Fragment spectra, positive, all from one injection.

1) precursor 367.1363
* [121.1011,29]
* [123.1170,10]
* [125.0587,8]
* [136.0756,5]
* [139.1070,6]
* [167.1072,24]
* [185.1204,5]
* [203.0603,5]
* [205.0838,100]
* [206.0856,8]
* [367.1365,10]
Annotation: Ion formula C16H24NaO8+; adduct and structure open. (p = 0.91). Eluted at 199 s.
Annotated peaks: m/z 121.1011 C9H13+; m/z 123.1170 C9H15+; m/z 125.0587 C7H9O2+; m/z 167.1072 C10H15O2+; m/z 205.0838 C10H14NaO3+; m/z 367.1365 precursor

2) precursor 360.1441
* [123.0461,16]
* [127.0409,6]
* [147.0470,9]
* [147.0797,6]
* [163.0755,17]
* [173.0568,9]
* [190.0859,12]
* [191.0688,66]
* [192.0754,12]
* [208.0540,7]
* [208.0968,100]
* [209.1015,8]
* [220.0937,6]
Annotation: C19H22NO6+; most likely C19H21NO6 as [M+H]+. No structure assigned. Likely class: Flavonoids. (p = 0.96). Eluted at 201 s.
Structure candidates for C19H21NO6 [M+H]+, most likely first: Oc1ccc(C2Oc3cc(O)c(C4CCCN4)c(O)c3CC2O)cc1O (in silico) 0.12; Oc1ccc(C2Oc3c(c(O)cc(O)c3C3CCCN3)CC2O)cc1O (in silico) 0.03; other 0.85
Annotated peaks: m/z 147.0797 C10H11O+; m/z 163.0755 C10H11O2+; m/z 190.0859 C11H12NO2+; m/z 208.0968 C11H14NO3+

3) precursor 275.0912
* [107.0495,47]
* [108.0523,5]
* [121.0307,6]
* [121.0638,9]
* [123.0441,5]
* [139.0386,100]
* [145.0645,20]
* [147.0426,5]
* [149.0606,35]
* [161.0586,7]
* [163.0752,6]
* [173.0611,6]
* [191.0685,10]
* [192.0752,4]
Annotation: [M+H]+ of Afzelechin (C15H14O5); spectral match. Oc1ccc(C2Oc3cc(O)cc(O)c3CC2O)cc1 A positional isomer or stereoisomer could give the same spectrum. Belongs to Flavonoids. Eluted at 208 s.
Annotated peaks: m/z 107.0495 C7H7O+ hydroxybenzyl; m/z 121.0638 C8H9O+; m/z 123.0441 C7H7O2+; m/z 139.0386 C7H7O3+; m/z 145.0645 C10H9O+; m/z 161.0586 C10H9O2+; m/z 163.0752 C10H11O2+

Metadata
Source given for the study: food metagenome
Acquired on: maXis
Preparation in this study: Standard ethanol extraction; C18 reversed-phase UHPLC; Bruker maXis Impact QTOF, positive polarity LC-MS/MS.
Extract: ethanol
Method: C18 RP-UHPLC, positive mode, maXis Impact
Data set: GFOP - Food - Plate11 grain nut
